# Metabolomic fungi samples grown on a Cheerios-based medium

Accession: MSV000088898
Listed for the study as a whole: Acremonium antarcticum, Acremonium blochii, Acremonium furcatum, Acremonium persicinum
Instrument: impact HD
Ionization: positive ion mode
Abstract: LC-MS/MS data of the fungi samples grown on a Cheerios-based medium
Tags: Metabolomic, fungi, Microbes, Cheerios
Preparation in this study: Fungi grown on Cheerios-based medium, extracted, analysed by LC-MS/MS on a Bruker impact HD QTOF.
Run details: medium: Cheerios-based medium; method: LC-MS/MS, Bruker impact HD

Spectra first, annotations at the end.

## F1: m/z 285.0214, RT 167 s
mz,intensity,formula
80.0488,2,C5H6N+
92.0492,67,C6H6N+ (piece *c1ccc(N)cc1)
93.0523,4,
108.0443,100,C6H6NO+
109.0486,5,
110.0596,10,C6H8NO+
120.0556,2,C6H6N3+
123.0819,2,
130.0166,10,C4H5ClN3+ (piece *Nc1ccc(Cl)nn1)
132.0133,4,
143.1175,6,
156.0112,76,C6H6NO2S+ (piece *S(=O)(=O)c1ccc(N)cc1)
157.0145,5,
## F2: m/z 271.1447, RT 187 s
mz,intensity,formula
109.0652,2,
159.0688,8,
185.0685,3,
199.0489,14,
214.0737,100,C12H10N2O2+•
215.0778,20,
271.1431,17,C16H19N2O2+ precursor
## F3: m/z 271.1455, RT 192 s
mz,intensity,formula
105.0684,2,
123.0810,2,
135.0804,2,
147.0815,5,
159.0695,3,
181.0872,5,
199.0498,13,C11H7N2O2+ loss of C5H12
204.0654,3,
214.0743,100,C12H10N2O2+•
215.0785,10,
271.1445,45,C16H19N2O2+ precursor
## F4: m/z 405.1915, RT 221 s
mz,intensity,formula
83.0500,10,C5H7O+
85.0654,6,C5H9O+
109.0650,10,C7H9O+
125.0595,7,C7H9O2+
127.0757,18,C7H11O2+
131.0856,13,C10H11+
135.0432,7,C8H7O2+
139.0390,95,C7H7O3+
140.0416,9,
145.0644,6,C10H9O+
145.0859,16,C7H13O3+
151.0747,10,C9H11O2+
155.0684,6,
158.0718,6,
159.0806,10,C11H11O+
161.0955,7,C11H13O+
167.0712,10,C9H11O3+
173.0964,9,C12H13O+
175.0754,6,C11H11O2+
179.0699,8,C10H11O3+
185.0591,9,C12H9O2+
189.0906,10,C12H13O2+
191.0697,15,C11H11O3+
191.1067,7,C12H15O2+
201.0908,8,C13H13O2+
203.1059,9,C13H15O2+
217.0867,20,C13H13O3+
219.1015,51,C13H15O3+
220.1043,9,
231.1018,22,C14H15O3+
245.0816,13,C14H13O4+
245.1183,7,C15H17O3+
247.0961,22,C14H15O4+
261.1135,21,
287.1300,9,
405.1919,100,C22H29O7+ precursor
## F5: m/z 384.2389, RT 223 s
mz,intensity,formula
93.0688,4,
95.0863,7,C7H11+
109.1016,4,C8H13+
112.0392,8,C5H6NO2+
123.0801,4,C8H11O+
140.0350,9,C6H6NO3+
154.0515,7,
154.0841,7,
182.0445,32,C8H8NO4+
182.0823,18,
183.0489,6,
196.0960,6,C10H14NO3+
206.0813,4,C11H12NO3+
211.0832,10,
212.0944,4,
224.0919,55,C11H14NO4+
225.0929,6,
226.0716,6,C10H12NO5+
227.0777,7,
250.2159,6,C16H28NO+
278.2110,17,C17H28NO2+
294.2439,5,
302.2148,6,
304.2272,4,C19H30NO2+ loss of CH4O4
306.2059,19,C18H28NO3+ loss of C2H6O3
320.2227,28,C19H30NO3+ loss of CH2O2 + H2O
322.2360,6,
330.2065,6,C20H28NO3+ loss of 3 H2O
335.0566,8,
338.2329,19,C19H32NO4+ loss of CH2O2
348.2176,60,C20H30NO4+ loss of 2 H2O
349.0709,7,
349.2212,14,
366.2287,100,C20H32NO5+ loss of H2O
367.0801,19,
367.2309,23,
## F6: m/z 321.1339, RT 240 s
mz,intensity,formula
91.0547,2,
103.0542,2,
131.0484,2,
159.0440,36,C10H7O2+
160.0472,3,
177.0555,27,C10H9O3+
179.0693,3,C10H11O3+
195.0644,5,C10H11O4+ (piece *c1c(O)c2c(c(C)c1OC)COC2=O)
207.0654,100,C11H11O4+ (piece *Cc1c(O)c2c(c(C)c1OC)COC2=O)
208.0685,10,
275.1288,3,C16H19O4+ loss of CH2O2
285.1119,4,C17H17O4+ loss of 2 H2O
## F7: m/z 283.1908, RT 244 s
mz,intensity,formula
71.0512,10,
79.0539,11,C6H7+
81.0697,29,C6H9+
91.0535,27,C7H7+
93.0712,26,
95.0508,14,
95.0860,100,C7H11+
105.0696,51,C8H9+
107.0499,9,C7H7O+
107.0849,53,C8H11+
109.0650,42,C7H9O+
109.1011,79,C8H13+
111.0787,12,
119.0490,32,C8H7O+
119.0864,20,C9H11+
121.1008,11,C9H13+
123.0440,11,
123.0804,24,C8H11O+
123.1159,22,C9H15+
131.0851,16,C10H11+
133.1008,78,C10H13+
135.0809,20,C9H11O+
135.1156,11,
137.0594,20,
141.1267,16,C9H17O+
145.1029,26,
147.1197,15,
149.1326,15,C11H17+
151.1108,30,C10H15O+
154.9789,15,
157.1014,12,
163.1121,12,C11H15O+
172.9919,9,
173.1344,18,
201.1633,11,C15H21+ loss of CH6O4
219.1733,16,
## F8: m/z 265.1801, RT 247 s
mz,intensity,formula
67.0553,13,
79.0545,17,C6H7+
81.0702,47,C6H9+
91.0554,12,
93.0707,33,C7H9+
95.0508,19,
95.0861,40,C7H11+
97.0647,13,C6H9O+
105.0693,52,C8H9+
107.0860,57,C8H11+
109.0651,33,C7H9O+
109.1011,71,C8H13+
111.0455,11,
117.0697,17,C9H9+
119.0841,23,
121.0652,14,C8H9O+
121.1017,22,C9H13+
123.0802,34,C8H11O+
123.1160,27,C9H15+
131.0861,19,C10H11+
133.1006,48,C10H13+
135.0788,14,
137.0596,100,
140.0480,24,
141.1294,14,
145.1013,44,C11H13+
147.0801,12,C10H11O+
147.1190,10,
149.0982,20,
151.1120,14,C10H15O+
153.0539,24,C8H9O3+
163.1121,12,C11H15O+
173.1308,17,
191.1440,10,C13H19O+ loss of C3H6O2
219.1765,13,
265.1807,18,C16H25O3+ precursor
## F9: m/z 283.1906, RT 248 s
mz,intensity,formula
69.0688,13,
79.0540,16,C6H7+
81.0705,68,C6H9+
93.0695,25,C7H9+
95.0495,20,C6H7O+
95.0847,97,C7H11+
97.0662,11,
99.0438,15,C5H7O2+
105.0696,19,C8H9+
107.0487,11,C7H7O+
107.0849,37,C8H11+
109.0278,26,C6H5O2+
109.0648,57,C7H9O+
109.1011,48,C8H13+
111.0452,13,
113.0591,19,C6H9O2+
119.0502,13,
119.0849,29,C9H11+
121.0649,19,C8H9O+
121.1026,18,
123.0810,25,C8H11O+
123.1163,19,C9H15+
131.0848,23,C10H11+
133.1000,37,
135.0798,12,C9H11O+
135.1169,15,C10H15+
137.0599,100,
137.0964,22,C9H13O+
137.1323,11,C10H17+
139.0759,16,C8H11O2+
145.1008,24,C11H13+
154.1574,11,
163.1126,16,C11H15O+
242.0609,12,
265.1814,17,
270.0513,29,
## F10: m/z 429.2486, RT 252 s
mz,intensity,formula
81.0712,5,
93.0710,5,
95.0489,6,C6H7O+
95.0856,60,C7H11+
96.0897,6,
97.0650,12,C6H9O+
99.0803,4,C6H11O+
105.0690,5,C8H9+
107.0851,7,C8H11+
109.1010,11,C8H13+
113.0967,7,C7H13O+
119.0859,6,C9H11+
121.0645,12,C8H9O+
123.0819,9,
123.1152,5,
125.0593,6,C7H9O2+
133.1010,6,C10H13+
135.1151,6,
137.0964,13,C9H13O+
141.1281,4,C9H17O+
147.0809,5,C10H11O+
149.1317,5,C11H17+
151.0752,7,C9H11O2+
151.1112,6,C10H15O+
161.0967,6,C11H13O+
163.1495,6,
169.0858,29,C9H13O3+
175.1483,13,C13H19+
193.1575,7,
209.1525,7,
211.1699,100,C13H23O2+
212.1745,10,
231.1764,5,
249.1868,11,
267.1961,14,C16H27O3+
283.1909,5,C16H27O4+
## F11: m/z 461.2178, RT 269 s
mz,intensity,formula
83.0492,3,
95.0853,3,
123.0803,17,C8H11O+
125.0959,7,C8H13O+
129.0692,3,
131.0858,3,
137.0959,4,C9H13O+
139.0388,33,C7H7O3+
141.0909,100,C8H13O2+
142.0943,10,
143.0865,3,
151.0754,4,
159.0803,3,
167.0704,7,C9H11O3+
171.0800,3,
173.0960,3,
183.1019,18,C10H15O3+
185.0598,3,
189.0909,3,
191.0708,6,C11H11O3+
191.1061,3,
199.0753,4,C13H11O2+
203.1068,6,C13H15O2+
217.0863,8,C13H13O3+
219.1015,22,C13H15O3+
220.1049,3,
231.1018,27,C14H15O3+
232.1056,5,
245.0816,5,C14H13O4+
247.0969,11,C14H15O4+
259.0967,7,C15H15O4+
261.1127,10,C15H17O4+
277.1065,5,C15H17O5+
299.1287,3,
327.1590,3,
461.2179,57,C25H33O8+ precursor
## F12: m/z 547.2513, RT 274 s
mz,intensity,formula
109.1001,2,
127.0387,1,
133.1001,3,
149.0957,2,
151.0752,1,
151.1116,4,C10H15O+
167.0320,18,C6H8NaO4+
168.0343,2,
181.0820,1,
201.1640,2,
219.1727,2,
229.1587,1,
245.1881,2,C15H26NaO+
247.1675,2,C14H24NaO2+
265.1808,23,C16H25O3+
266.1861,4,
283.1207,1,
287.1625,7,C16H24NaO3+
288.1643,2,
289.1777,9,C16H26NaO3+
290.1819,2,
305.1723,2,C16H26NaO4+
307.1897,3,C18H27O4+
359.2189,4,C20H32NaO4+
403.2099,12,C21H32NaO6+
404.2122,4,
421.2235,2,C23H33O7+
431.2045,19,C22H32NaO7+
432.2071,3,
433.2199,52,C22H34NaO7+
434.2244,10,
435.2268,2,
449.2156,2,C22H34NaO8+ loss of C5H6O2
477.2081,1,
545.2442,1,
547.2508,100,
## F13: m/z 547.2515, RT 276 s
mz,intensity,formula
95.0854,1,
97.0661,1,
109.1010,3,C8H13+
123.1168,2,
133.1005,2,
139.0364,1,
151.1122,3,C10H15O+
167.0313,20,C6H8NaO4+
168.0345,1,
169.0849,1,
169.1233,1,
191.1423,1,
209.1541,2,
219.1729,1,
243.1710,2,
245.1882,2,C15H26NaO+
247.1680,2,
265.1799,15,C16H25O3+
266.1810,3,
287.1625,7,C16H24NaO3+
288.1671,2,
289.1763,9,
290.1821,1,
305.1718,3,C16H26NaO4+
307.1878,1,
359.2195,3,C20H32NaO4+
403.2095,18,C21H32NaO6+
404.2126,5,
421.2196,2,C21H34NaO7+
431.2037,19,C22H32NaO7+
432.2070,5,
433.2198,50,C22H34NaO7+
434.2245,13,
435.2286,2,
449.2149,4,C22H34NaO8+ loss of C5H6O2
547.2518,100,C27H40NaO10+ precursor
## F14: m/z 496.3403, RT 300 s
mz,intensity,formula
86.0964,5,C5H12N+
104.1071,24,C5H14NO+
124.9999,8,C2H6O4P+
184.0734,100,C5H15NO4P+
185.0756,5,
236.1490,9,
258.1101,3,
313.2751,6,
478.3300,4,C24H49NO6P+ loss of H2O
496.3401,11,C24H51NO7P+ precursor
## F15: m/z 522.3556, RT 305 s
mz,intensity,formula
86.0963,4,C5H12N+
104.1068,22,C5H14NO+
124.9998,8,C2H6O4P+
184.0734,100,C5H15NO4P+
185.0768,6,
258.1103,3,
339.2907,3,
504.3451,4,C26H51NO6P+ loss of H2O
522.3568,16,C26H53NO7P+ precursor
## F16: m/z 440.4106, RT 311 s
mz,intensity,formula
85.0650,5,C5H9O+
102.0913,14,C5H12NO+
123.1164,4,C9H15+
184.1694,2,
283.2641,71,C18H35O2+
284.2666,13,
300.2911,15,
340.3221,100,C21H42NO2+
341.3257,27,
342.3286,3,
384.3494,2,
440.4106,48,C27H54NO3+ precursor
## F17: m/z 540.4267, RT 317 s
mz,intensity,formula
102.0916,8,C5H12NO+
123.1164,14,C9H15+
283.2635,34,C18H35O2+
284.2672,6,
300.2900,3,
340.3214,100,C21H42NO2+
341.3255,24,
342.3275,3,
366.3361,6,C23H44NO2+
540.4268,24,C31H58NO6+ precursor
## F18: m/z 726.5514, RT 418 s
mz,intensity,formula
95.0862,3,
133.1008,4,
147.1170,3,
235.2063,4,C16H27O+
247.2428,3,
252.2327,55,C16H30NO+
253.2350,9,
259.2427,16,C19H31+
260.2461,4,
276.2687,100,C19H34N+
277.2719,22,
294.2796,17,C19H36NO+
295.2825,4,
308.2586,3,
318.2800,6,C21H36NO+
330.2795,4,C22H36NO+
348.2904,25,C22H38NO2+
349.2934,6,
366.3015,15,
367.3044,3,
482.4724,15,C34H60N+
483.4772,5,
498.4667,15,C34H60NO+
499.4714,6,
510.4664,37,
511.4707,15,
512.4778,5,
516.4796,3,
528.4776,39,C35H62NO2+
529.4819,15,
530.4927,10,C35H64NO2+
531.4974,3,
546.4883,22,C35H64NO3+
547.4924,9,
708.5414,11,C41H74NO8+ loss of H2O
709.5445,5,

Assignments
F1 (285.0214): [M+H]+ of Sulfachloropyridazine (C10H9ClN4O2S); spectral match. Nc1ccc(S(=O)(=O)Nc2ccc(Cl)nn2)cc1
F2 (271.1447): Putatively Quinolactacin A (C16H18N2O2, [M+H]+): CCC(C)C1NC(=O)c2c1n(C)c1ccccc1c2=O
F3 (271.1455): Neutral formula C16H18N2O2 ([M+H]+); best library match Quinolactacin A, SMILES CCC(C)C1NC(=O)c2c1n(C)c1ccccc1c2=O. Compound class: Organoheterocyclic compounds / Quinolines and derivatives.
F4 (405.1915): Ion C22H29O7+, likely [M+H]+ of C22H28O7; structure open.
Candidates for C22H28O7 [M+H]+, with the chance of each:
Asteltoxin C, COc1cc(=O)oc(C=CC=CC=CC2OC3OC(C)C(C)(O)C3(C)C2O)c1C, p=0.09
COc1cc(=O)oc(C=CC=CC=CC2OC3(C)C(C)OC(C)(C2O)C3O)c1C, p=0.09
COc1cc(C=CC=CC=CC2(C)OC3(C)C(C)OC(C)(C2O)C3O)oc(=O)c1, p=0.04
something else, p=0.78
F5 (384.2389): Ion formula C20H34NO6+; adduct and structure open.
F6 (321.1339): [M+H]+, C17H20O6, COc1c(C)c2c(c(O)c1CC=C(C)CCC(=O)O)C(=O)OC2, mycophenolic acid [level 2]. Belongs to Isocoumarans.
F7 (283.1908): Ion C16H27O4+, likely [M+H]+ of C16H26O4; structure open. Confidence 0.92.
F8 (265.1801): Ion formula C16H25O3+; adduct and structure open.
F9 (283.1906): Ion C16H27O4+, likely [M+H]+ of C16H26O4; structure open.
Candidates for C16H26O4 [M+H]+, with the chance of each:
CC1CCCCCCCCC(O)C2OC2C=CC(=O)O1, p=0.06
Pholiotone B, CCCCCCC(O)CC1CC2=C(CCC(O)C2=O)O1, p=0.06
CCCCCCC(O)C1CCC2=C(O1)C(O)CCC2=O, p=0.03
something else, p=0.85
F10 (429.2486): Ion formula C22H37O8+; adduct and structure open.
F11 (461.2178): Ion C25H33O8+, likely [M+H]+ of C25H32O8; structure open.
Candidates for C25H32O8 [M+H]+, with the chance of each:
aurovertin b, CCC1OC2(C)C(O)C(C=CC=CC=Cc3oc(=O)cc(OC)c3C)OC1(C)C2OC(C)=O, p=0.43
CCC1OC2OC3C(O)C(C=CC=CC=Cc4oc(=O)cc(OC)c4C)OC3C2(C)C1(C)O, p=0.11
something else, p=0.46
F12 (547.2513): Ion C27H40NaO10+, likely [M+Na]+ of C27H40O10; structure open. Confidence 0.96.
F13 (547.2515): Ion C27H40NaO10+, likely [M+Na]+ of C27H40O10; structure open. Confidence 0.96.
F14 (496.3403): Lipid: LPC 16:0 (C24H50NO7P, [M+H]+).
F15 (522.3556): Lipid: LPC 18:1 (C26H52NO7P, [M+H]+).
F16 (440.4106): Ion C27H54NO3+, likely [M+H]+ of C27H53NO3; structure open.
Candidates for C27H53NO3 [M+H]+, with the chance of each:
CCCCCCCCCCCCCCCC(=O)OCCN1C(C)(C)CC(O)CC1(C)C (in silico), p=0.20
something else, p=0.80
F17 (540.4267): Ion formula C31H58NO6+; adduct and structure open. Likely class: Fatty Acyls.
F18 (726.5514): Lipid HexCer 35:3;O3 (C41H75NO9, [M+H]+); chains and positions are not fixed.
